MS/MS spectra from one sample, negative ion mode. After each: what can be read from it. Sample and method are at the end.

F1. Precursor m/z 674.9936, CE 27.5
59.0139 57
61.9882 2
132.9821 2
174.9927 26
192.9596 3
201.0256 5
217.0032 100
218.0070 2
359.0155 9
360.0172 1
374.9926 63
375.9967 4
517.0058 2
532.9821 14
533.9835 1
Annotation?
Not annotated.

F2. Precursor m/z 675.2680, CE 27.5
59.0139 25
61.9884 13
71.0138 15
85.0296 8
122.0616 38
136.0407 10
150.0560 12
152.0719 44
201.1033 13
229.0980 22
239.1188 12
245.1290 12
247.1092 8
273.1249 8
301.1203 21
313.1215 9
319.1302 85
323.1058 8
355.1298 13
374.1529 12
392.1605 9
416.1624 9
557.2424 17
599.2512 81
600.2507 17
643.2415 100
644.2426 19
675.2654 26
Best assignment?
Composition C35H39N4O10-; not identified further. Likely class: Tetrapyrroles and derivatives. Estimated probability 0.98.
Assigned peaks: 59.0139: C2H3O2- | 71.0138: C3H3O2- | 85.0296: C4H5O2- | 122.0616: C7H8NO- | 136.0407: C7H6NO2- | 150.0560: C8H8NO2- | 152.0719: C8H10NO2- | 201.1033: C12H13N2O- | 229.0980: C13H13N2O2- | 239.1188: C15H15N2O- | 247.1092: C13H15N2O3- | 273.1249: C15H17N2O3- | 301.1203: C16H17N2O4- | 319.1302: C16H19N2O5- | 355.1298: C19H19N2O5- | 374.1529: C22H20N3O3- | 416.1624: C24H22N3O4- | 599.2512: C33H35N4O7- loss of C2H4O3 | 600.2507: C34H36N2O8-• | 643.2415: C34H35N4O9- loss of CH4O | 675.2654: precursor

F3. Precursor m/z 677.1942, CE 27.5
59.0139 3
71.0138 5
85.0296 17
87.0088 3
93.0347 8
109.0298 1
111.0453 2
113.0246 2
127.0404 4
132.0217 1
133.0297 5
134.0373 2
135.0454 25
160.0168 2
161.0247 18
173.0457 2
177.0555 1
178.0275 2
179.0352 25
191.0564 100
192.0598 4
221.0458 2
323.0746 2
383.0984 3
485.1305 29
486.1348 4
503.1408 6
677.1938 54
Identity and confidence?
Composition C28H37O19-; not identified further. Estimated probability 1.00.
Assigned peaks: 71.0138: C3H3O2- | 85.0296: C4H5O2- | 93.0347: C6H5O- | 133.0297: C8H5O2- | 135.0454: C8H7O2- | 161.0247: C9H5O3- | 179.0352: C9H7O4- | 191.0564: C7H11O6- | 485.1305: C21H25O13- loss of C7H12O6 | 503.1408: C21H27O14- loss of C7H10O5 | 677.1938: precursor

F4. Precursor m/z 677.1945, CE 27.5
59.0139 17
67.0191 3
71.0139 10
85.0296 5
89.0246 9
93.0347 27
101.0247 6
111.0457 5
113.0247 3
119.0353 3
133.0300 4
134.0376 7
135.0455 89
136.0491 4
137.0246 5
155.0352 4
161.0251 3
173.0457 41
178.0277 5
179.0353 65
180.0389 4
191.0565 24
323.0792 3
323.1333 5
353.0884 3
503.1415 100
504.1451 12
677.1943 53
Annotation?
Composition C28H37O19-; not identified further. Estimated probability 0.99.
Assigned peaks: 59.0139: C2H3O2- | 71.0139: C3H3O2- | 85.0296: C4H5O2- | 89.0246: C3H5O3- | 93.0347: C6H5O- | 101.0247: C4H5O3- | 111.0457: C6H7O2- | 133.0300: C8H5O2- | 135.0455: C8H7O2- | 137.0246: C7H5O3- | 155.0352: C7H7O4- | 173.0457: C7H9O5- | 179.0353: C9H7O4- | 191.0565: C7H11O6- | 503.1415: C21H27O14- loss of C7H10O5 | 677.1943: precursor

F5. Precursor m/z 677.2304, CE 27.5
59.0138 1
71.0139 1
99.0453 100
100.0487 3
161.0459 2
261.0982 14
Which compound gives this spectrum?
Composition C29H41O18-; not identified further. Estimated probability 0.97.
Assigned peaks: 99.0453: C5H7O2- | 261.0982: C11H17O7-

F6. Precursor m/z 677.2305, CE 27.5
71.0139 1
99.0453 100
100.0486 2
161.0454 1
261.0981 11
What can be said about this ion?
Composition C29H41O18-; not identified further. Estimated probability 0.97.
Assigned peaks: 99.0453: C5H7O2- | 261.0981: C11H17O7-

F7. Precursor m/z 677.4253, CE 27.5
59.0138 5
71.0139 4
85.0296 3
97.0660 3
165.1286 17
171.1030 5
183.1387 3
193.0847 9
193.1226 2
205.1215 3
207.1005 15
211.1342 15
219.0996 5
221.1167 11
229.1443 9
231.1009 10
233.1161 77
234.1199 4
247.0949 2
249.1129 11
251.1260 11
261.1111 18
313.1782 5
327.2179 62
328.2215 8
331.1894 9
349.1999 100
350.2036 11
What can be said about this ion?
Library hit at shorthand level: FA 18:2;O3 | C18H32O5 | [2M+Na-2H]-.
Assigned peaks: 85.0296: C4H5O2- | 97.0660: C6H9O- | 165.1286: C11H17O- | 171.1030: C9H15O3- | 183.1387: C11H19O2- | 193.0847: C9H14NaO3- | 205.1215: C11H18NaO2- | 207.1005: C10H16NaO3- | 211.1342: C12H19O3- | 221.1167: C11H18NaO3- | 229.1443: C12H21O4- | 231.1009: C12H16NaO3- | 233.1161: C12H18NaO3- | 247.0949: C12H16NaO4- | 249.1129: C14H17O4- | 261.1111: C13H18NaO4- | 327.2179: C18H31O5- | 331.1894: C18H28NaO4- | 349.1999: C18H30NaO5-

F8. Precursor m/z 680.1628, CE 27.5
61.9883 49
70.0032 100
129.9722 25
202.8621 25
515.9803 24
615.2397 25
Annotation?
Not annotated.

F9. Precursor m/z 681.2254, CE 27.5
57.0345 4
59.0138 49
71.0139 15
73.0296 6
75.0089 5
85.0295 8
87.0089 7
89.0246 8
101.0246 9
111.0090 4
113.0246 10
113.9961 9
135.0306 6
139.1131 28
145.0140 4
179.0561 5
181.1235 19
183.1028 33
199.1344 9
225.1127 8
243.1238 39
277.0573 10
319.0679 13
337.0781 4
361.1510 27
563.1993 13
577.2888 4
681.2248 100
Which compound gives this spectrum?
Ion formula probably C28H41O19-. Estimated probability 0.81.
Assigned peaks: 57.0345: C3H5O- | 59.0138: C2H3O2- | 71.0139: C3H3O2- | 73.0296: C3H5O2- | 75.0089: C2H3O3- | 85.0295: C4H5O2- | 87.0089: C3H3O3- | 89.0246: C3H5O3- | 101.0246: C4H5O3- | 111.0090: C5H3O3- | 113.0246: C5H5O3- | 113.9961: C4H2O4-• | 135.0306: C4H7O5- | 139.1131: C9H15O- | 145.0140: C5H5O5- | 179.0561: C6H11O6- | 181.1235: C11H17O2- | 183.1028: C10H15O3- | 199.1344: C11H19O3- | 243.1238: C12H19O5- | 277.0573: C10H13O9- | 319.0679: C12H15O10- | 337.0781: C12H17O11- | 361.1510: C16H25O9- | 563.1993: C24H35O15- loss of C4H6O4 | 681.2248: precursor

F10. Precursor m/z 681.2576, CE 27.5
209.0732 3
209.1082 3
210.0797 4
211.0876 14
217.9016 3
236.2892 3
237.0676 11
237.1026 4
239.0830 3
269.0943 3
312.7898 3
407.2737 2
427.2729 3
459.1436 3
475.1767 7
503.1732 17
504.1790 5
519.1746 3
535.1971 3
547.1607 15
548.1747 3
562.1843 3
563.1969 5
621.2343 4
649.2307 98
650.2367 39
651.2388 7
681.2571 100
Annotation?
Unknown.

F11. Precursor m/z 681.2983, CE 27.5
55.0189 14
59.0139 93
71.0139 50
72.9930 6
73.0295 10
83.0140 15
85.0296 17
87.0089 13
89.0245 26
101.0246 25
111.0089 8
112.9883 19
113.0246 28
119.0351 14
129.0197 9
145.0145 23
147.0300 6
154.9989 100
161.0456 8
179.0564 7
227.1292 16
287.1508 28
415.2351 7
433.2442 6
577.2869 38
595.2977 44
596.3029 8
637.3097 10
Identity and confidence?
Ion formula probably C30H49O17-. Estimated probability 0.87.
Assigned peaks: 55.0189: C3H3O- | 59.0139: C2H3O2- | 71.0139: C3H3O2- | 72.9930: C2HO3- | 73.0295: C3H5O2- | 83.0140: C4H3O2- | 85.0296: C4H5O2- | 87.0089: C3H3O3- | 89.0245: C3H5O3- | 101.0246: C4H5O3- | 111.0089: C5H3O3- | 112.9883: C4HO4- | 113.0246: C5H5O3- | 119.0351: C4H7O4- | 129.0197: C5H5O4- | 145.0145: C5H5O5- | 147.0300: C5H7O5- | 161.0456: C6H9O5- | 179.0564: C6H11O6- | 227.1292: C12H19O4- | 287.1508: C14H23O6- | 415.2351: C21H35O8- | 433.2442: C21H37O9- | 577.2869: C27H45O13- loss of C3H4O4 | 595.2977: C27H47O14- loss of C3H2O3 | 637.3097: C29H49O15- loss of CO2

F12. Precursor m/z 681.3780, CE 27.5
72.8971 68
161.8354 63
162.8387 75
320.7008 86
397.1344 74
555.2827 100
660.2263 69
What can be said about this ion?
No confident match or formula.

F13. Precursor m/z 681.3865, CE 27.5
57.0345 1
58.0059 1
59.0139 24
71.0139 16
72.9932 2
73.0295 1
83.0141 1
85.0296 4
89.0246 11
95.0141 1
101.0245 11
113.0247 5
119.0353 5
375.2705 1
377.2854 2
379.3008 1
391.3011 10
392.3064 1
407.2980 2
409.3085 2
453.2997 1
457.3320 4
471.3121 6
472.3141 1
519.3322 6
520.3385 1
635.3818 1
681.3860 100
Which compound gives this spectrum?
Ion C36H57O12-, likely [M-H]- of C36H58O12; structure open. Estimated probability 0.94.
Assigned peaks: 57.0345: C3H5O- | 59.0139: C2H3O2- | 71.0139: C3H3O2- | 72.9932: C2HO3- | 83.0141: C4H3O2- | 85.0296: C4H5O2- | 89.0246: C3H5O3- | 95.0141: C5H3O2- | 101.0245: C4H5O3- | 113.0247: C5H5O3- | 119.0353: C4H7O4- | 377.2854: C27H37O- | 379.3008: C27H39O- | 391.3011: C28H39O- | 457.3320: C29H45O4- | 471.3121: C29H43O5- | 681.3860: precursor

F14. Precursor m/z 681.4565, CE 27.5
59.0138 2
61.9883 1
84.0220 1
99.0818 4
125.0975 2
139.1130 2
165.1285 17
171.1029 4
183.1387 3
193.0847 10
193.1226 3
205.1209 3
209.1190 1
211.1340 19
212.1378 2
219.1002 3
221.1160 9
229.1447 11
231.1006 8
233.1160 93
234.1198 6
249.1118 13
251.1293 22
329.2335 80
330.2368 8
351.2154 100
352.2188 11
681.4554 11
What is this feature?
Not annotated.

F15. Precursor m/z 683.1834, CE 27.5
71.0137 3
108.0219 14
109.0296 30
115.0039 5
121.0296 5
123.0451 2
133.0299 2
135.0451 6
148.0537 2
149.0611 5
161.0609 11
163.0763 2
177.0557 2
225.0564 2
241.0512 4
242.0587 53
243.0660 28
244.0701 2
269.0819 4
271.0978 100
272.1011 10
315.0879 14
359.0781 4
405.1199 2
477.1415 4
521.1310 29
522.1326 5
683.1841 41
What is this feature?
Ion C30H35O18-, likely [M-H]- of C30H36O18; structure open. Estimated probability 0.99.
Assigned peaks: 108.0219: C6H4O2-• | 109.0296: C6H5O2- | 115.0039: C4H3O4- | 121.0296: C7H5O2- | 135.0451: C8H7O2- | 149.0611: C9H9O2- | 161.0609: C10H9O2- | 242.0587: C14H10O4-• | 243.0660: C14H11O4- | 271.0978: C16H15O4- | 315.0879: C17H15O6- | 521.1310: C24H25O13- loss of C6H10O5 | 683.1841: precursor

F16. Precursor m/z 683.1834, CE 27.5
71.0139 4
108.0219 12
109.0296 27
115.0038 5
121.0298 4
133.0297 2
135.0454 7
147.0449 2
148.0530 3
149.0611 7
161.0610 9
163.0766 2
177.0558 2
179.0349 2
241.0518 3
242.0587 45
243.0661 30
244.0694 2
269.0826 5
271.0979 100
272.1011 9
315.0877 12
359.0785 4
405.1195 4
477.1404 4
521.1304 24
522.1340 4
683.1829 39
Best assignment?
Ion C30H35O18-, likely [M-H]- of C30H36O18; structure open. Estimated probability 0.99.
Assigned peaks: 71.0139: C3H3O2- | 108.0219: C6H4O2-• | 109.0296: C6H5O2- | 115.0038: C4H3O4- | 135.0454: C8H7O2- | 149.0611: C9H9O2- | 161.0610: C10H9O2- | 242.0587: C14H10O4-• | 243.0661: C14H11O4- | 269.0826: C16H13O4- | 271.0979: C16H15O4- | 315.0877: C17H15O6- | 359.0785: C18H15O8- | 477.1404: C23H25O11- | 521.1304: C24H25O13- loss of C6H10O5 | 683.1829: precursor

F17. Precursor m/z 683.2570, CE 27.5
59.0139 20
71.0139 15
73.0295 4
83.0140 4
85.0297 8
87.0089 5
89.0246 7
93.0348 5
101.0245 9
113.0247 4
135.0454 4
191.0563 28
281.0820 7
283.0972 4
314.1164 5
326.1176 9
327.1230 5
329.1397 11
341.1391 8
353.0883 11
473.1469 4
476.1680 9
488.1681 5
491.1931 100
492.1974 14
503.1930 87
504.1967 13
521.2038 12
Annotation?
Composition C32H43O16-; not identified further. Likely class: 2-arylbenzofuran flavonoids. Estimated probability 1.00.
Assigned peaks: 59.0139: C2H3O2- | 71.0139: C3H3O2- | 73.0295: C3H5O2- | 85.0297: C4H5O2- | 87.0089: C3H3O3- | 89.0246: C3H5O3- | 93.0348: C6H5O- | 101.0245: C4H5O3- | 191.0563: C7H11O6- | 281.0820: C17H13O4- | 329.1397: C19H21O5- | 353.0883: C16H17O9- | 491.1931: C25H31O10- loss of C7H12O6 | 503.1930: C26H31O10- loss of C6H12O6 | 521.2038: C26H33O11- loss of C6H10O5

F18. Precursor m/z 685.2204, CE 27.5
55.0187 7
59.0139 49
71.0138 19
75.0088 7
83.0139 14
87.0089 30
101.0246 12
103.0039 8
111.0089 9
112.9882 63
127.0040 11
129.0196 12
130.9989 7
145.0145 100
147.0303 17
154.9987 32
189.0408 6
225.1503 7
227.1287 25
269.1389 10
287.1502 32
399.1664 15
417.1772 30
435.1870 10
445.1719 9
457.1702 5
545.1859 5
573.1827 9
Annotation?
Ion formula probably C27H41O20-. Estimated probability 0.54.
Assigned peaks: 55.0187: C3H3O- | 59.0139: C2H3O2- | 71.0138: C3H3O2- | 75.0088: C2H3O3- | 83.0139: C4H3O2- | 87.0089: C3H3O3- | 101.0246: C4H5O3- | 103.0039: C3H3O4- | 111.0089: C5H3O3- | 112.9882: C4HO4- | 127.0040: C5H3O4- | 129.0196: C5H5O4- | 130.9989: C4H3O5- | 145.0145: C5H5O5- | 147.0303: C5H7O5- | 189.0408: C7H9O6- | 225.1503: C13H21O3- | 227.1287: C12H19O4- | 287.1502: C14H23O6- | 399.1664: C19H27O9- | 417.1772: C19H29O10- | 435.1870: C19H31O11- | 445.1719: C20H29O11- | 573.1827: C25H33O15- loss of C2H8O5

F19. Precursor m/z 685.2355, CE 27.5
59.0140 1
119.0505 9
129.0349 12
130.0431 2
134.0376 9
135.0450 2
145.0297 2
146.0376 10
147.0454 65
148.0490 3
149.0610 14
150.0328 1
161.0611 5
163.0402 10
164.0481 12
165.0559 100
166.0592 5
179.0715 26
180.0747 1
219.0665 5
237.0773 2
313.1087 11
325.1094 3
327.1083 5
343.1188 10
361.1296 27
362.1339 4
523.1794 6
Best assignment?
Ion C31H41O17-, likely [M-H]- of C31H42O17; structure open. Estimated probability 0.99.
Assigned peaks: 119.0505: C8H7O- | 129.0349: C9H5O- | 146.0376: C9H6O2-• | 147.0454: C9H7O2- | 149.0610: C9H9O2- | 161.0611: C10H9O2- | 163.0402: C9H7O3- | 164.0481: C9H8O3-• | 165.0559: C9H9O3- | 179.0715: C10H11O3- | 219.0665: C12H11O4- | 313.1087: C18H17O5- | 327.1083: C15H19O8- | 343.1188: C19H19O6- | 361.1296: C19H21O7-
Possible structures for C31H42O17 [M-H]- (probability): COc1cc(C(O)C(CO)Oc2ccc(C=CCO)cc2OC2OC(CO)C(O)C(O)C2O)ccc1OC1OC(CO)C(O)C(O)C1O (in silico) 13% | none of these 87%

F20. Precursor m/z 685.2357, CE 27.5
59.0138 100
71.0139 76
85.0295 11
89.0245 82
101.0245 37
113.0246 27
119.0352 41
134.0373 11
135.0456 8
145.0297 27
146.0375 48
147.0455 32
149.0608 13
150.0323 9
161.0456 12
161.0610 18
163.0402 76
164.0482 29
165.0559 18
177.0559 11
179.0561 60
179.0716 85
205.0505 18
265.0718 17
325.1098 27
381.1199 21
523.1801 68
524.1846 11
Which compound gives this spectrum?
Ion C31H41O17-, likely [M-H]- of C31H42O17; structure open. Estimated probability 0.98.
Assigned peaks: 59.0138: C2H3O2- | 71.0139: C3H3O2- | 85.0295: C4H5O2- | 89.0245: C3H5O3- | 101.0245: C4H5O3- | 113.0246: C5H5O3- | 119.0352: C4H7O4- | 134.0373: C8H6O2-• | 135.0456: C8H7O2- | 145.0297: C9H5O2- | 146.0375: C9H6O2-• | 147.0455: C9H7O2- | 149.0608: C9H9O2- | 161.0456: C6H9O5- | 161.0610: C10H9O2- | 163.0402: C9H7O3- | 164.0482: C9H8O3-• | 165.0559: C9H9O3- | 177.0559: C10H9O3- | 179.0561: C6H11O6- | 179.0716: C10H11O3- | 205.0505: C11H9O4- | 265.0718: C13H13O6- | 325.1098: C19H17O5- | 381.1199: C18H21O9-

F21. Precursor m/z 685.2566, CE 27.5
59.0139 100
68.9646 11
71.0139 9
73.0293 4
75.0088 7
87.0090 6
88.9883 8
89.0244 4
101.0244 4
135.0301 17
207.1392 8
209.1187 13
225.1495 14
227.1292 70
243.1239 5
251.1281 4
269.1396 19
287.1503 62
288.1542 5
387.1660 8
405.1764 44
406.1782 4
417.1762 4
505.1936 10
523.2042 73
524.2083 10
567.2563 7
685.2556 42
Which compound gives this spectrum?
Precursor ion composition C28H45O19-; no structure assigned.
Assigned peaks: 59.0139: C2H3O2- | 71.0139: C3H3O2- | 75.0088: C2H3O3- | 87.0090: C3H3O3- | 88.9883: C2HO4- | 89.0244: C3H5O3- | 135.0301: C4H7O5- | 207.1392: C13H19O2- | 209.1187: C12H17O3- | 225.1495: C13H21O3- | 227.1292: C12H19O4- | 243.1239: C12H19O5- | 269.1396: C14H21O5- | 287.1503: C14H23O6- | 387.1660: C18H27O9- | 405.1764: C18H29O10- | 505.1936: C22H33O13- loss of C6H12O6 | 523.2042: C22H35O14- loss of C6H10O5 | 685.2556: precursor

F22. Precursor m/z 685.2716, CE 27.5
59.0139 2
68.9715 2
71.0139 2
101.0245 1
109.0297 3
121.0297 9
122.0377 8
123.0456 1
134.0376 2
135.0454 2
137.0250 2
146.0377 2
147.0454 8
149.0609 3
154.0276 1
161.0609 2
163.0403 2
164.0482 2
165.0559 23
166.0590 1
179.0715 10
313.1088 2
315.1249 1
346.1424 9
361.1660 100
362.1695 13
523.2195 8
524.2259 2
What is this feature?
Ion C32H45O16-, likely [M-H]- of C32H46O16; structure open. Likely class: Lignan glycosides. Estimated probability 0.98.
Assigned peaks: 121.0297: C7H5O2- | 147.0454: C9H7O2- | 165.0559: C9H9O3- | 179.0715: C10H11O3- | 361.1660: C20H25O6- | 523.2195: C26H35O11- loss of C6H10O5
Possible structures for C32H46O16 [M-H]- (probability): COc1cc(CC(CO)C(CO)Cc2ccc(OC3OC(CO)C(O)C(O)C3O)c(OC)c2)ccc1OC1OC(CO)C(O)C(O)C1O (in silico) 11% | none of these 89%

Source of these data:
Organism listed for the study: Platycodon grandiflorus
Mass spectrometer: Q Exactive
Dataset: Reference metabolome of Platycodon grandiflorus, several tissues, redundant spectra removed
